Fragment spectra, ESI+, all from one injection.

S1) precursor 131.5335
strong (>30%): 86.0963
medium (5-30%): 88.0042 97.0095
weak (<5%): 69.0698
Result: No confident match or formula. Elutes at 5.3 min.

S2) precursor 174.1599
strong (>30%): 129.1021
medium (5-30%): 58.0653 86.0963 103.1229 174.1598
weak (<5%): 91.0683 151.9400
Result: The ion is C8H20N3O+. Elutes at 5.4 min.
Fragment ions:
- 174.1598 precursor
- 129.1021 C6H13N2O+ (loss of C2H7N)
- 103.1229 C5H15N2+ (loss of C3H5NO)
- 86.0963 C5H12N+ (loss of C3H8N2O)
- 58.0653 C3H8N+
Candidates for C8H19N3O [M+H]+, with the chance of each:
- 1-[3-(dimethylamino)propyl]-3-ethylurea, CCNC(=O)NCCCN(C)C 0.20
- none of these 0.80

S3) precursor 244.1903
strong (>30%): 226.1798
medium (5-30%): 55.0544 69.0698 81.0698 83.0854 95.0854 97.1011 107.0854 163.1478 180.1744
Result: Likely formula C13H25NO3 ([M+H]+, ion C13H26NO3+). Elutes at 5.4 min.
Fragment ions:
- 226.1798 C13H24NO2+ (loss of H2O)
- 180.1744 C12H22N+ (loss of CH2O2 + H2O)
- 163.1478 C12H19+ (loss of CH7NO3)
- 107.0854 C8H11+
- 97.1011 C7H13+
- 95.0854 C7H11+
- 83.0854 C6H11+
- 81.0698 C6H9+
- 69.0698 C5H9+
- 55.0544 C4H7+
Candidates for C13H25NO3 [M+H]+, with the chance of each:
- 13-amino-13-oxotridecanoic acid, NC(=O)CCCCCCCCCCCC(=O)O (in silico) 0.21
- none of these 0.79

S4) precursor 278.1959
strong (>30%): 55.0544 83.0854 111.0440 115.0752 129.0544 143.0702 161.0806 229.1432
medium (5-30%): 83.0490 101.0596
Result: Likely formula C13H24O5 ([M+NH4]+, ion C13H28NO5+). Elutes at 5.5 min.
Fragment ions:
- 229.1432 C12H21O4+ (loss of CH7NO)
- 161.0806 C7H13O4+
- 143.0702 C7H11O3+
- 129.0544 C6H9O3+
- 115.0752 C6H11O2+
- 111.0440 C6H7O2+
- 101.0596 C5H9O2+
- 83.0854 C6H11+
- 83.0490 C5H7O+
- 55.0544 C4H7+
Candidates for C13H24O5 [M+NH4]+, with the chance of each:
- 6-O-(6-hydroxyhexyl) 1-O-methyl hexanedioate, COC(=O)CCCCC(=O)OCCCCCCO 0.30
- O=C(O)CCCCCC(=O)OCCCCCCO (in silico) 0.07
- none of these 0.63

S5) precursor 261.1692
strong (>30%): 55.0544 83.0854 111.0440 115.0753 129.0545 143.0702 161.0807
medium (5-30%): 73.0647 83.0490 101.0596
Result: Likely formula C13H24O5 ([M+H]+, ion C13H25O5+). Elutes at 5.5 min.
Fragment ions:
- 161.0807 C7H13O4+
- 143.0702 C7H11O3+
- 129.0545 C6H9O3+
- 115.0753 C6H11O2+
- 111.0440 C6H7O2+
- 101.0596 C5H9O2+
- 83.0854 C6H11+
- 83.0490 C5H7O+
- 73.0647 C4H9O+
- 55.0544 C4H7+
Candidates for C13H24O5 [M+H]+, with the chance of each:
- 6-O-(6-hydroxyhexyl) 1-O-methyl hexanedioate, COC(=O)CCCCC(=O)OCCCCCCO 0.45
- O=C(O)CCCCCC(=O)OCCCCCCO (in silico) 0.06
- none of these 0.49

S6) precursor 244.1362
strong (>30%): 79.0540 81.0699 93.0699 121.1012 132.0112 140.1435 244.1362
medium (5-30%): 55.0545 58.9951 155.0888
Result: The ion is C12H22NO2S+. Elutes at 5.5 min.
Fragment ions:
- 244.1362 precursor
- 155.0888 C9H15S+ (loss of C3H7NO2)
- 140.1435 C9H18N+
- 132.0112 C4H6NO2S+
- 121.1012 C9H13+
- 93.0699 C7H9+
- 81.0699 C6H9+
- 79.0540 C6H7+
- 58.9951 C2H3S+
- 55.0545 C4H7+

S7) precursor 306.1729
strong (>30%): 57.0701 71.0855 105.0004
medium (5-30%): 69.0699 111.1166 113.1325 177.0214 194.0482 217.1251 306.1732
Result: The ion is C14H28NO4S+. Likely class: Carboxylic acids and derivatives. Elutes at 5.6 min.
Fragment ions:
- 306.1732 precursor
- 217.1251 C11H21O2S+ (loss of C3H7NO2)
- 194.0482 C6H12NO4S+
- 177.0214 C6H9O4S+
- 113.1325 C8H17+
- 111.1166 C8H15+
- 105.0004 C3H5O2S+
- 71.0855 C5H11+
- 69.0699 C5H9+
- 57.0701 C4H9+

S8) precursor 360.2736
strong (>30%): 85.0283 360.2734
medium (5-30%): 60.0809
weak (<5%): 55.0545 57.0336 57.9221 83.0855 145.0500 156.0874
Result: [M+H]+ of CAR 12:0;O, C19H37NO5 (rule-based lipid annotation). Elutes at 5.7 min.
Fragment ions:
- 360.2734 precursor
- 145.0500 C6H9O4+
- 85.0283 C4H5O2+
- 60.0809 C3H10N+

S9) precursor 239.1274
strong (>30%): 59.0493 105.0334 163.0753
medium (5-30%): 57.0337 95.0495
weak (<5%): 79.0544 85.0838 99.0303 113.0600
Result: Likely formula C13H18O4 ([M+H]+, ion C13H19O4+). Elutes at 5.7 min.
Fragment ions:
- 163.0753 C10H11O2+ (loss of C3H8O2)
- 113.0600 C6H9O2+
- 105.0334 C7H5O+
- 95.0495 C6H7O+
- 79.0544 C6H7+
- 59.0493 C3H7O+
- 57.0337 C3H5O+
Candidates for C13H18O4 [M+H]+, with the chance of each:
- 2-[2-(2-methoxyethoxy)ethoxy]-1-phenylethanone, COCCOCCOCC(=O)c1ccccc1 0.14
- 1-(2-hydroxypropoxy)propan-2-yl benzoate, CC(O)COCC(C)OC(=O)c1ccccc1 0.09
- none of these 0.77

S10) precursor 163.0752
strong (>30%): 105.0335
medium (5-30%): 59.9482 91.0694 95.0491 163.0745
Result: The ion is C10H11O2+. May be an in-source fragment. Elutes at 5.7 min.
Fragment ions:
- 163.0745 precursor
- 105.0335 C7H5O+ (loss of C3H6O)
- 95.0491 C6H7O+ (loss of C4H4O)

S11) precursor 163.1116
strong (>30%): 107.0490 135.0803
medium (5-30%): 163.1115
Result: The ion is C11H15O+. Elutes at 5.8 min.
Fragment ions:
- 163.1115 precursor
- 135.0803 C9H11O+ (loss of C2H4)
- 107.0490 C7H7O+ (loss of C4H8)

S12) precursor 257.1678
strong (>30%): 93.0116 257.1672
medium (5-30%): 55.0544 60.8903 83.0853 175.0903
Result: Likely formula C13H24N2OS ([M+H]+, ion C13H25N2OS+). Elutes at 5.8 min.
Fragment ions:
- 257.1672 precursor
- 175.0903 C7H15N2OS+ (loss of C6H10)
- 83.0853 C6H11+
- 55.0544 C4H7+

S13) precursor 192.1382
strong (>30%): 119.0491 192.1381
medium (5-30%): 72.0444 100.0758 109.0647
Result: The ion is C12H18NO+. Elutes at 6.0 min.
Fragment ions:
- 192.1381 precursor
- 119.0491 C8H7O+ (loss of C4H11N)
- 109.0647 C7H9O+ (loss of C5H9N)
- 100.0758 C5H10NO+ (loss of C7H8)
- 72.0444 C3H6NO+

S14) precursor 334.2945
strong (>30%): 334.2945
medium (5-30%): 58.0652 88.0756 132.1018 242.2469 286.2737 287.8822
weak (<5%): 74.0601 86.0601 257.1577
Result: The ion is C18H40NO4+. Likely class: Organonitrogen compounds. Elutes at 6.0 min.
Fragment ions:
- 334.2945 precursor
- 286.2737 C17H36NO2+ (loss of CH4O2)
- 242.2469 C15H32NO+ (loss of C3H8O3)
- 132.1018 C6H14NO2+
- 88.0756 C4H10NO+
- 86.0601 C4H8NO+
- 74.0601 C3H8NO+
- 58.0652 C3H8N+

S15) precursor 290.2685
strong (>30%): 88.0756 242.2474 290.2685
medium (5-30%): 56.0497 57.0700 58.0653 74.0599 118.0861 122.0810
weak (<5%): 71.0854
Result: The ion is C16H36NO3+. Likely class: Organonitrogen compounds. Elutes at 6.0 min.
Fragment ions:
- 290.2685 precursor
- 242.2474 C15H32NO+ (loss of CH4O2)
- 122.0810 C4H12NO3+
- 118.0861 C5H12NO2+
- 88.0756 C4H10NO+
- 74.0599 C3H8NO+
- 71.0854 C5H11+
- 58.0653 C3H8N+
- 57.0700 C4H9+
- 56.0497 C3H6N+

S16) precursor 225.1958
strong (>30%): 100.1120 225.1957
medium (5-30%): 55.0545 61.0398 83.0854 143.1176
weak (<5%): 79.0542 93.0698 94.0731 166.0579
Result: Level 3: C13H24N2O | [M+H]+ | Dicyclohexylurea or isomer | O=C(NC1CCCCC1)NC1CCCCC1. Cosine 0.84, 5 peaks. Elutes at 6.0 min.
Fragment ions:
- 225.1957 precursor
- 143.1176 C7H15N2O+ (loss of C6H10)
- 100.1120 C6H14N+
- 83.0854 C6H11+
- 55.0545 C4H7+

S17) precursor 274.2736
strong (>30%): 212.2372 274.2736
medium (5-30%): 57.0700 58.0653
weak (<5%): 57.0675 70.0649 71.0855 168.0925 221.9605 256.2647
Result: Likely formula C16H35NO2 ([M+H]+, ion C16H36NO2+). Elutes at 6.1 min.
Fragment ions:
- 274.2736 precursor
- 212.2372 C14H30N+ (loss of C2H6O2)
- 71.0855 C5H11+
- 70.0649 C4H8N+
- 58.0653 C3H8N+
- 57.0700 C4H9+
Candidates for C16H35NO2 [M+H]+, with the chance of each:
- 2-[2-(dodecylamino)ethoxy]ethanol, CCCCCCCCCCCCNCCOCCO 0.08
- Lauryldiethanolamine, CCCCCCCCCCCCN(CCO)CCO 0.05
- none of these 0.87

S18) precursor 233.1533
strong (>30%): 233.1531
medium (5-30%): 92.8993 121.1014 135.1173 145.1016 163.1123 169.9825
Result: The ion is C15H21O2+. Elutes at 6.1 min.
Fragment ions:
- 233.1531 precursor
- 163.1123 C11H15O+ (loss of C4H6O)
- 145.1016 C11H13+ (loss of C4H8O2)
- 135.1173 C10H15+ (loss of C5H6O2)
- 121.1014 C9H13+
Candidates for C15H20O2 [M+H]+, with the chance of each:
- Pterosin Z, Cc1cc2c(c(C)c1CCO)C(=O)C(C)(C)C2 0.10
- 2,5,6,7,8-pentamethyl-3,4-dihydrochromene-2-carbaldehyde, Cc1c(C)c(C)c2c(c1C)CCC(C)(C=O)O2 0.07
- 3-methyl-5,7-di(propan-2-yl)-3H-1-benzofuran-2-one, CC(C)c1cc(C(C)C)c2c(c1)C(C)C(=O)O2 0.05
- none of these 0.78

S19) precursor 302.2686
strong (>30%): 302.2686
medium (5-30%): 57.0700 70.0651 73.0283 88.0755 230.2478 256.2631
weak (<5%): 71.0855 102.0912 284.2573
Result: Likely formula C17H35NO3 ([M+H]+, ion C17H36NO3+). Elutes at 6.1 min.
Fragment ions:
- 302.2686 precursor
- 284.2573 C17H34NO2+ (loss of H2O)
- 256.2631 C16H34NO+ (loss of CH2O2)
- 230.2478 C14H32NO+ (loss of C3H4O2)
- 102.0912 C5H12NO+
- 88.0755 C4H10NO+
- 73.0283 C3H5O2+
- 71.0855 C5H11+
- 70.0651 C4H8N+
- 57.0700 C4H9+

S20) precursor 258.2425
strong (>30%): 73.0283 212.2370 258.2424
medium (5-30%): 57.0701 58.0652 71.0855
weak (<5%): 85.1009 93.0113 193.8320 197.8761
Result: Likely formula C15H31NO2 ([M+H]+, ion C15H32NO2+). Likely class: Carboxylic acids and derivatives. Elutes at 6.1 min.
Fragment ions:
- 258.2424 precursor
- 212.2370 C14H30N+ (loss of CH2O2)
- 73.0283 C3H5O2+
- 71.0855 C5H11+
- 58.0652 C3H8N+
- 57.0701 C4H9+

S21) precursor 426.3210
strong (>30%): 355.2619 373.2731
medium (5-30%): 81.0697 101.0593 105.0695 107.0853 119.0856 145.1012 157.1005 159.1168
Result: Level 3: C24H40O5 | [M+NH4]+ | cholic acid or isomer | C(=O)(O)CCC(C)C1CCC2C3C(O)CC4CC(O)CCC4(C)C3CC(O)C12C. Elutes at 6.1 min.
Fragment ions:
- 373.2731 C24H37O3+ (loss of 2 H2O + NH3)
- 355.2619 C24H35O2+ (loss of H9NO3)
- 159.1168 C12H15+
- 157.1005 C12H13+
- 145.1012 C11H13+
- 119.0856 C9H11+
- 107.0853 C8H11+
- 105.0695 C8H9+
- 101.0593 C5H9O2+
- 81.0697 C6H9+

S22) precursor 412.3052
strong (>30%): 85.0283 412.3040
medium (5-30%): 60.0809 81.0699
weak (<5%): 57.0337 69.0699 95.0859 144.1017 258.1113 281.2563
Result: CAR 16:2;O, C23H41NO5, [M+H]+; acylcarnitine by its class-specific fragments. The places of the oxygens and of any double bond are not determined. Elutes at 6.2 min.
Fragment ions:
- 412.3040 precursor
- 144.1017 C7H14NO2+
- 85.0283 C4H5O2+
- 81.0699 C6H9+
- 69.0699 C5H9+
- 60.0809 C3H10N+
- 57.0337 C3H5O+

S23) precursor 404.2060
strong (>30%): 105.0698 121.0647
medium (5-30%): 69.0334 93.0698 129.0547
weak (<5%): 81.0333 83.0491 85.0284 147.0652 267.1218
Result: Likely formula C22H26O6 ([M+NH4]+, ion C22H30NO6+). Elutes at 6.2 min.
Fragment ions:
- 147.0652 C6H11O4+
- 129.0547 C6H9O3+
- 121.0647 C8H9O+
- 105.0698 C8H9+
- 93.0698 C7H9+
- 85.0284 C4H5O2+
- 83.0491 C5H7O+
- 69.0334 C4H5O+
Candidates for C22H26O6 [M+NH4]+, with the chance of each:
- Cc1ccc(C2OC3COC(c4ccc(C)cc4)OC3C(C(O)CO)O2)cc1 0.47
- Cc1ccc(C2OCC(C(O)C(O)C3COC(c4ccc(C)cc4)O3)O2)cc1 0.09
- Cc1ccccc1C1OC2COC(c3ccccc3C)OC2C(C(O)CO)O1 0.04
- Cc1ccc(C2OCC(C3OC(c4ccc(C)cc4)OC3C(O)CO)O2)cc1 0.03
- none of these 0.37

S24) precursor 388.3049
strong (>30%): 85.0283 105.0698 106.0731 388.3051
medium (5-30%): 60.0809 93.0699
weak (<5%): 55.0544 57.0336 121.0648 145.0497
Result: Level 3: CAR 14:0;O | C21H41NO5 | [M+H]+. Elutes at 6.2 min.
Fragment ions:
- 388.3051 precursor
- 121.0648 C8H9O+
- 105.0698 C8H9+
- 93.0699 C7H9+
- 85.0283 C4H5O2+
- 60.0809 C3H10N+
- 55.0544 C4H7+

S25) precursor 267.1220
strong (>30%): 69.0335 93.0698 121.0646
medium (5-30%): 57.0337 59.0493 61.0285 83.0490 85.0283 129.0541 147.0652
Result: The ion is C14H19O5+. Elutes at 6.2 min.
Fragment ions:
- 147.0652 C6H11O4+
- 129.0541 C6H9O3+
- 121.0646 C8H9O+
- 93.0698 C7H9+
- 85.0283 C4H5O2+
- 83.0490 C5H7O+
- 69.0335 C4H5O+
- 61.0285 C2H5O2+
- 59.0493 C3H7O+
- 57.0337 C3H5O+
Candidates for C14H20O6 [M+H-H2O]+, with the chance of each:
- Cc1ccc(C2OC(CO)C(O)C(C(O)CO)O2)cc1 0.06
- Cc1ccc(C2OCC(O)C(C(O)C(O)CO)O2)cc1 0.06
- none of these 0.88

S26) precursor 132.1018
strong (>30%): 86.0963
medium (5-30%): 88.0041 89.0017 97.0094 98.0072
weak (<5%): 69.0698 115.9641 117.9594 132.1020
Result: Likely formula C6H13NO2 ([M+H]+, ion C6H14NO2+). Likely class: Carboxylic acids and derivatives. Elutes at 6.5 min.
Fragment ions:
- 132.1020 precursor
- 86.0963 C5H12N+ (loss of CH2O2)
- 69.0698 C5H9+ (loss of CH5NO2)
Candidates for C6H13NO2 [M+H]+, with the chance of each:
- Leucine, CC(C)CC(N)C(=O)O 0.13
- Isoleucine, CCC(C)C(N)C(=O)O 0.06
- Norleucine, CCCCC(N)C(=O)O 0.04
- none of these 0.77

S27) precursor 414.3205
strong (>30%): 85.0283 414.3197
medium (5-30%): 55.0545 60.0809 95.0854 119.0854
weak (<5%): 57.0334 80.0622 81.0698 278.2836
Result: Lipid: CAR 16:1;O (C23H43NO5, [M+H]+). Elutes at 6.5 min.
Fragment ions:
- 414.3197 precursor
- 119.0854 C9H11+
- 95.0854 C7H11+
- 85.0283 C4H5O2+
- 81.0698 C6H9+
- 60.0809 C3H10N+
- 55.0545 C4H7+

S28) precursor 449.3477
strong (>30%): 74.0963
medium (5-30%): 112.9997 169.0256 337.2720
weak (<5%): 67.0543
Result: Unassigned. Elutes at 6.5 min.

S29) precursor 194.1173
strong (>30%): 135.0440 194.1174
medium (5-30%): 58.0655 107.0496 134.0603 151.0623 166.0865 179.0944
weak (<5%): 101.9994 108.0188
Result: The ion is C11H16NO2+. Elutes at 6.5 min.
Fragment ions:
- 194.1174 precursor
- 179.0944 C10H13NO2+•
- 166.0865 C9H12NO2+ (loss of C2H4)
- 151.0623 C8H9NO2+•
- 135.0440 C8H7O2+ (loss of C3H9N)
- 134.0603 C8H8NO+ (loss of C3H8O)
- 107.0496 C7H7O+ (loss of C4H9NO)
- 58.0655 C3H8N+
Candidates, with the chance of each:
- Ethyl 4-(dimethylamino)benzoate, CCOC(=O)c1ccc(N(C)C)cc1 as [M+H]+ 0.23
- 2-ethoxy-4-[1-hydroxy-2-(methylamino)ethyl]phenol, CCOc1cc(C(O)CNC)ccc1O as [M+H-H2O]+ 0.07
- none of these 0.70

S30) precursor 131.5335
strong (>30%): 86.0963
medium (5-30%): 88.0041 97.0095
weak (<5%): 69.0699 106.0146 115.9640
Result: Not annotated. Elutes at 6.5 min.

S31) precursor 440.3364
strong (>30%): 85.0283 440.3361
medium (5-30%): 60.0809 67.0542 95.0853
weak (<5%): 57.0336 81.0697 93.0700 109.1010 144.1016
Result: Level 3: CAR 18:2;O | C25H45NO5 | [M+H]+. Only the carbons, unsaturation and extra oxygens of the chain are known. Elutes at 6.6 min.
Fragment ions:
- 440.3361 precursor
- 144.1016 C7H14NO2+
- 95.0853 C7H11+
- 85.0283 C4H5O2+
- 81.0697 C6H9+
- 67.0542 C5H7+
- 60.0809 C3H10N+

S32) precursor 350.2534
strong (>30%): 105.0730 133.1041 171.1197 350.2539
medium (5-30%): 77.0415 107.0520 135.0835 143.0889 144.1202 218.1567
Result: No confident match or formula. Elutes at 6.6 min.

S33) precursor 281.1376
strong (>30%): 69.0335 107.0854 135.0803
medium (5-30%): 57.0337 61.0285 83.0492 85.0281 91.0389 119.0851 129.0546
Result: The ion is C15H21O5+. Elutes at 6.6 min.
Fragment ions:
- 135.0803 C9H11O+
- 129.0546 C6H9O3+
- 119.0851 C9H11+
- 107.0854 C8H11+
- 91.0389 C3H7O3+
- 85.0281 C4H5O2+
- 83.0492 C5H7O+
- 69.0335 C4H5O+
- 61.0285 C2H5O2+
- 57.0337 C3H5O+
Candidates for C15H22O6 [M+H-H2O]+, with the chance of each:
- Cc1ccc(C2OC(CO)C(O)C(C(O)CO)O2)cc1C 0.27
- Cc1ccc(C2OCC(O)C(C(O)C(O)CO)O2)cc1C 0.09
- Cc1ccc(C2OCC(O)C(C(O)C(O)CO)O2)c(C)c1 0.07
- none of these 0.57

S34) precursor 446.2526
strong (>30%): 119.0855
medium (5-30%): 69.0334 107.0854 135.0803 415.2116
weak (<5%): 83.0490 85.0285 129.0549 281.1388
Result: Likely formula C25H32O6 ([M+NH4]+, ion C25H36NO6+). Elutes at 6.7 min.
Fragment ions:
- 415.2116 C24H31O6+ (loss of CH5N)
- 135.0803 C9H11O+
- 119.0855 C9H11+
- 107.0854 C8H11+
- 69.0334 C4H5O+
Candidates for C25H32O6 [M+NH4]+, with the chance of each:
- Cc1ccc(C2OC(C(O)CO)C3OC(c4ccc(C)c(C)c4)OC(C)C3O2)cc1C 0.13
- Cc1ccc(C2OC3COC(c4ccc(C(C)C)cc4)OC3C(C(O)CO)O2)cc1C 0.09
- Cc1ccc(C2OCC3OC(c4ccc(C(C)C)cc4)OC(C(O)CO)C3O2)cc1C 0.05
- none of these 0.73

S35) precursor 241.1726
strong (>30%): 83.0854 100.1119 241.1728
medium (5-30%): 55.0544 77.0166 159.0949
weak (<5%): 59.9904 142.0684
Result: N,N'-Dicyclohexylthiourea, C13H24N2S, [M+H]+, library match (level 2). SMILES S=C(NC1CCCCC1)NC1CCCCC1. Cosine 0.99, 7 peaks. Elutes at 6.7 min.
Fragment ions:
- 241.1728 precursor
- 159.0949 C7H15N2S+ (piece *NC(=S)NC1CCCCC1)
- 142.0684 C7H12NS+ (piece *C(=S)NC1CCCCC1)
- 100.1119 C6H14N+ (piece *NC1CCCCC1)
- 83.0854 C6H11+ (piece *C1CCCCC1)
- 59.9904 CH2NS+
- 55.0544 C4H7+

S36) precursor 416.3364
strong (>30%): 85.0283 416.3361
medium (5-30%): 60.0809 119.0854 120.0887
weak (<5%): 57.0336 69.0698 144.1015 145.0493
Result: CAR 16:0;O, C23H45NO5, [M+H]+; acylcarnitine by its class-specific fragments. Elutes at 6.7 min.
Fragment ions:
- 416.3361 precursor
- 119.0854 C9H11+
- 85.0283 C4H5O2+
- 60.0809 C3H10N+

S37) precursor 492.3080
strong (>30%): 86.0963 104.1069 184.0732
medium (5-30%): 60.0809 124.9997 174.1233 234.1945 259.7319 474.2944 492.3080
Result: lysophosphatidylcholine; LPC 16:2; C24H46NO7P; [M+H]+. Elutes at 6.8 min.
Fragment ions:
- 492.3080 precursor
- 184.0732 C5H15NO4P+
- 124.9997 C2H6O4P+
- 104.1069 C5H14NO+
- 86.0963 C5H12N+
- 60.0809 C3H10N+

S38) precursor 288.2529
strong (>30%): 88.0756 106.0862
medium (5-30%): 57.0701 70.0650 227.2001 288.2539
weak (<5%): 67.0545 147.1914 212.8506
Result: Lauryl diethanolamide, C16H33NO3, [M+H]+, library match (level 2). SMILES CCCCCCCCCCCC(=O)N(CCO)CCO The spectrum does not place double bonds or branches. Belongs to Lipids and lipid-like molecules > Fatty Acyls. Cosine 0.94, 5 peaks. Elutes at 6.9 min.
Fragment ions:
- 288.2539 precursor
- 227.2001 C14H27O2+ (loss of C2H7NO)
- 106.0862 C4H12NO2+
- 88.0756 C4H10NO+
- 70.0650 C4H8N+
- 67.0545 C5H7+
- 57.0701 C4H9+

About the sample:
Organism: Mus musculus
Acquired on: Q Exactive
Preparation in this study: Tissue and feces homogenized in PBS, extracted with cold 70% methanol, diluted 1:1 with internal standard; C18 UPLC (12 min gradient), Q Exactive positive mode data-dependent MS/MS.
Material: ileum
Genotype: wild type
Extract: 70% methanol
Title: BAAT knockout mouse metabolome
